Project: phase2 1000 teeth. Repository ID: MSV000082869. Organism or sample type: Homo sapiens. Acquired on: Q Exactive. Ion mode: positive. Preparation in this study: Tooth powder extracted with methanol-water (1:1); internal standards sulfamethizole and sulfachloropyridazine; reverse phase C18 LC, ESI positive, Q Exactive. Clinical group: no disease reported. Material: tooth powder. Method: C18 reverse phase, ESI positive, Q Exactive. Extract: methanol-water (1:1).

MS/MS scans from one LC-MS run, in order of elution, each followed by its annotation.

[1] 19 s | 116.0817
40-100%: 98.071 [C4H8N3+ loss of H2O],116.082 [precursor] | 0-10%: 84.081,98.096,99.055
-> C4H10N3O+; most likely C4H9N3O as [M+H]+. No structure assigned. Estimated probability 0.96.

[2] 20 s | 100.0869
40-100%: 83.061 [C4H7N2+ loss of NH3],100.087 [precursor] | 0-10%: 82.065,83.013
-> C4H10N3+; most likely C4H9N3 as [M+H]+. No structure assigned. Estimated probability 0.92.

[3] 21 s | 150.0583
40-100%: 104.053 [C4H10NS+ loss of CH2O2],133.032 [C5H9O2S+ loss of NH3] | 10-40%: 102.055 [C4H8NO2+ loss of CH4S],150.058 [precursor] | 0-10%: 85.029,86.060,87.026 [C4H7S+ loss of CH5NO2]
-> [M+H]+ of C5H11NO2S: Methionine, CSCCC(N)C(=O)O. Class: Carboxylic acids and derivatives. Estimated probability 0.91.
Candidates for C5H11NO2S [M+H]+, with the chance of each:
Methionine, CSCCC(N)C(=O)O, p=91%
none of these, p=9%

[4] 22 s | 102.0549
40-100%: 84.044 [C4H6NO+ loss of H2O],85.028 [C4H5O2+ loss of NH3],85.076,102.055 [precursor] | 10-40%: 85.065 | 0-10%: 79.018,84.081
-> Ion formula C4H8NO2+; adduct and structure open. May be an in-source fragment. Estimated probability 1.00.

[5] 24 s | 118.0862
40-100%: 118.086 [precursor] | 10-40%: 75.044 [C3H7O2+ loss of C2H5N],101.060 [C5H9O2+ loss of NH3] | 0-10%: 76.076 [C3H10NO+ loss of C2H2O],83.049 [C5H7O+ loss of H2O + NH3],86.024,95.049,100.039,100.076 [C5H10NO+ loss of H2O],101.023
-> Ion formula C5H12NO2+; adduct and structure open. Estimated probability 1.00.

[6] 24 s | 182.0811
40-100%: 136.076 [C8H10NO+ loss of CH2O2],165.055 [C9H9O3+ loss of NH3] | 10-40%: 95.060,119.049 [C8H7O+ loss of CH5NO2],123.044 [C7H7O2+ loss of C2H5NO],147.044 [C9H7O2+ loss of H2O + NH3] | 0-10%: 91.054 [C7H7+ loss of C2H5NO3],95.049 [C6H7O+ loss of C3H5NO2],112.087,164.118,165.102,182.081 [precursor]
-> [M+H]+, C9H11NO3, C(=O)(O)C(N)Cc1ccc(O)cc1, Tyrosine [level 2]

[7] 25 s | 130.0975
40-100%: 84.045 [C4H6NO+ loss of CH6N2],112.087 [C5H10N3+ loss of H2O],130.097 [precursor] | 10-40%: 84.081,88.076 [C4H10NO+ loss of CH2N2],98.071 [C4H8N3+ loss of CH4O],112.112 | 0-10%: 85.065,87.019,112.039
-> Ion formula C5H12N3O+; adduct and structure open. Estimated probability 1.00.
Candidates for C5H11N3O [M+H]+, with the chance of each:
2-hydroxypyrrolidine-1-carboximidamide, N=C(N)N1CCCC1O, p=6%
4-guanidinobutanal, N=C(N)NCCCC=O, p=5%
none of these, p=89%

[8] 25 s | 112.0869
40-100%: 95.060 [C5H7N2+ loss of NH3],112.087 [precursor] | 10-40%: 96.044 | 0-10%: 78.034,83.061 [C4H7N2+ loss of CH3N],84.045,84.081
-> Ion formula C5H10N3+; adduct and structure open. Class: Organonitrogen compounds. Estimated probability 1.00.

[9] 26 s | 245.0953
40-100%: 181.097 [C9H13N2O2+ loss of CH4OS] | 10-40%: 125.071 [C6H9N2O+],132.065 [C5H10NO3+],245.095 [precursor] | 0-10%: 86.096 [C5H12N+],153.066,153.102,227.085 [C10H15N2O2S+ loss of H2O]
-> Ion formula C10H17N2O3S+; adduct and structure open. Class: Carboxylic acids and derivatives. Estimated probability 1.00.

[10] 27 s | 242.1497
40-100%: 129.102 [C6H13N2O+],242.150 [precursor] | 10-40%: 86.060 [C4H8NO+],121.065 [C8H9O+] | 0-10%: 84.081,86.096 [C5H12N+],104.071,112.076,112.087 [C5H10N3+],115.087 [C5H11N2O+],127.087 [C6H11N2O+],128.082 [C5H10N3O+],140.071,143.081 [C6H11N2O2+ loss of C5H9NO],145.097,155.081,171.076 [C7H11N2O3+ loss of C4H9N],183.113,197.128,224.126,225.088,225.122
-> Ion formula C11H20N3O3+; adduct and structure open. Class: Carboxylic acids and derivatives. Estimated probability 0.99.

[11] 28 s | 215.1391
40-100%: 116.071 [C5H10NO2+ loss of C5H9NO],215.139 [precursor] | 10-40%: 86.096 [C5H12N+],98.060 [C5H8NO+],126.055 [C6H8NO2+ loss of C4H11NO],169.134 [C9H17N2O+ loss of CH2O2],198.076 | 0-10%: 84.045,84.081 [C5H10N+],86.060 [C4H8NO+],100.076 [C5H10NO+],102.055,110.071,112.076 [C6H10NO+],115.087 [C5H11N2O+],118.086,121.065 [C8H9O+ loss of C2H10N2O2],125.071,128.071,140.070,141.066,156.066,169.061,169.097 [C8H13N2O2+ loss of C2H6O],170.081,170.137,179.082,197.092,197.127,198.112
-> C10H19N2O3+; most likely C10H18N2O3 as [M+H]+. No structure assigned. Class: Carboxylic acids and derivatives. Estimated probability 0.98.

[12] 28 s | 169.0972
40-100%: 169.097 [precursor] | 10-40%: 98.060 [C5H8NO+ loss of C3H5NO],123.092 [C7H11N2+ loss of CH2O2],151.087 [C8H11N2O+ loss of H2O] | 0-10%: 82.065 [C5H8N+ loss of C3H5NO2],84.045 [C4H6NO+ loss of C4H7NO],84.056,84.081 [C5H10N+ loss of C3H3NO2],86.060 [C4H8NO+ loss of C4H5NO],86.097 [C5H12N+ loss of C3HNO2],95.061,96.044 [C5H6NO+ loss of C3H7NO],96.081 [C6H10N+ loss of C2H3NO2],99.092 [C5H11N2+ loss of C3H2O2],100.076 [C5H10NO+ loss of C3H3NO],109.076 [C6H9N2+ loss of C2H4O2],110.060 [C6H8NO+ loss of C2H5NO],110.071,113.071 [C5H9N2O+ loss of C3H4O],115.087 [C5H11N2O+ loss of C3H2O],121.084,123.055 [C6H7N2O+ loss of C2H6O],124.076 [C7H10NO+ loss of CH3NO],124.112,125.071,127.087 [C6H11N2O+ loss of C2H2O],128.019,137.071 [C7H9N2O+ loss of CH4O],138.055,141.066,141.102 [C7H13N2O+ loss of CO],141.139,151.050,151.122,152.071 [C8H10NO2+ loss of NH3],152.107
-> Ion formula C8H13N2O2+; adduct and structure open. Estimated probability 1.00.

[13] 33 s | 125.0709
40-100%: 125.071 [precursor] | 10-40%: 97.076 [C5H9N2+ loss of CO] | 0-10%: 79.054,80.050 [C5H6N+ loss of CH3NO],82.053,82.065 [C5H8N+ loss of HNCO],83.060 [C4H7N2+ loss of C2H2O],84.044 [C4H6NO+ loss of C2H3N],84.081,96.068,97.040 [C4H5N2O+ loss of C2H4],98.060 [C5H8NO+ loss of HCN],107.060 [C6H7N2+ loss of H2O],108.044 [C6H6NO+ loss of NH3],108.081,110.084
-> C6H9N2O+; most likely C6H8N2O as [M+H]+. No structure assigned. Estimated probability 0.94.
Candidates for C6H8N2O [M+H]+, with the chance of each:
4,6-dimethyl-1H-pyrimidin-2-one, Cc1cc(C)[nH]c(=O)n1, p=7%
6-methyl-2-methylidene-1H-pyrimidin-4-one, C=C1NC(=O)C=C(C)N1, p=6%
none of these, p=87%

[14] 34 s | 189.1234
40-100%: 86.097 [C5H12N+],132.102 [C6H14NO2+ loss of C2H3NO],143.118 [C7H15N2O+ loss of CH2O2] | 0-10%: 75.056,86.060,95.060,121.065,189.123 [precursor]
-> C8H17N2O3+; most likely C8H16N2O3 as [M+H]+. No structure assigned. Class: Carboxylic acids and derivatives. Estimated probability 0.98.
Candidates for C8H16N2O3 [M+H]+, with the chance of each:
Gly-Ile, CCC(C)C(NC(=O)CN)C(=O)O, p=16%
Gly-Leu, CC(C)CC(NC(=O)CN)C(=O)O, p=12%
none of these, p=72%

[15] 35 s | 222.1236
40-100%: 222.124 [precursor] | 10-40%: 86.097 [C5H12N+],102.066 [C3H8N3O+],120.081 [C8H10N+],121.065 [C8H9O+],176.107,177.102 [C10H13N2O+ loss of CH3NO],204.113 [C11H14N3O+ loss of H2O] | 0-10%: 84.056 [C3H6N3+],86.060,87.100,91.054,93.070,103.054,112.087 [C5H10N3+],114.088,115.086,123.092,132.102,140.082,142.097,143.118,154.097,156.095,157.108,158.097,165.101,169.109,185.103,187.094,189.123,194.129 [C10H16N3O+ loss of CO],195.113 [C10H15N2O2+ loss of HCN],205.097 [C11H13N2O2+ loss of NH3],205.133,215.114
-> Ion formula probably C11H16N3O2+. Estimated probability 0.81.

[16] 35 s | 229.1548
40-100%: 229.155 [precursor] | 10-40%: 86.097 [C5H12N+],116.071 [C5H10NO2+],183.149 [C10H19N2O+ loss of CH2O2] | 0-10%: 84.045 [C4H6NO+],84.081 [C5H10N+],86.060 [C4H8NO+],87.100,98.060 [C5H8NO+],100.075 [C5H10NO+],109.076,112.076 [C6H10NO+],114.055 [C5H8NO2+],114.091,115.087 [C5H11N2O+],121.065 [C8H9O+],129.102 [C6H13N2O+],130.106,132.102 [C6H14NO2+ loss of C5H7NO],140.071 [C7H10NO2+ loss of C4H11NO],141.066 [C6H9N2O2+ loss of C5H12O],141.102 [C7H13N2O+ loss of C4H8O2],142.105,144.066 [C6H10NO3+ loss of C5H11N],151.039,169.097,173.093 [C7H13N2O3+ loss of C4H8],183.114 [C9H15N2O2+ loss of C2H6O],184.097 [C9H14NO3+ loss of C2H7N],184.152,211.108,211.126,211.144 [C11H19N2O2+ loss of H2O],212.091,212.111
-> C11H21N2O3+; most likely C11H20N2O3 as [M+H]+. No structure assigned. Class: Carboxylic acids and derivatives. Estimated probability 0.95.
Candidates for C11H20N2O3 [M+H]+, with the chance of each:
Leucylproline, CC(C)CC(N)C(=O)N1CCCC1C(=O)O, p=5%
Pro-ile, CCC(C)C(NC(=O)C1CCCN1)C(=O)O, p=4%
H-Ile-Pro-OH, CCC(C)C(N)C(=O)N1CCCC1C(=O)O, p=4%
none of these, p=87%

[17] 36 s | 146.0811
40-100%: 86.060 [C4H8NO+ loss of C2H4O2] | 10-40%: 101.060 [C5H9O2+ loss of CH3NO],114.055 [C5H8NO2+ loss of CH4O] | 0-10%: 83.086,100.112,104.071,105.070,129.055
-> C6H12NO3+; most likely C6H11NO3 as [M+H]+. No structure assigned. Estimated probability 0.98.

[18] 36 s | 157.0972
40-100%: 157.097 [precursor] | 10-40%: 129.102 [C6H13N2O+ loss of CO],139.086 [C7H11N2O+ loss of H2O] | 0-10%: 83.049 [C5H7O+ loss of C2H6N2O],84.044 [C4H6NO+ loss of C3H7NO],84.081 [C5H10N+ loss of C2H3NO2],86.060 [C4H8NO+ loss of C3H5NO],86.096 [C5H12N+ loss of C2HNO2],87.055 [C3H7N2O+ loss of C4H6O],93.070,96.081 [C6H10N+ loss of CH3NO2],97.065 [C6H9O+ loss of CH4N2O],98.060 [C5H8NO+ loss of C2H5NO],111.055 [C5H7N2O+ loss of C2H6O],111.062,111.080,112.076 [C6H10NO+ loss of CH3NO],112.112,113.071 [C5H9N2O+ loss of C2H4O],114.055 [C5H8NO2+ loss of C2H5N],114.092 [C6H12NO+ loss of HNCO],115.058,115.086 [C5H11N2O+ loss of C2H2O],115.965,129.066,130.050,140.070 [C7H10NO2+ loss of NH3],140.107
-> Ion formula C7H13N2O2+; adduct and structure open. Estimated probability 1.00.
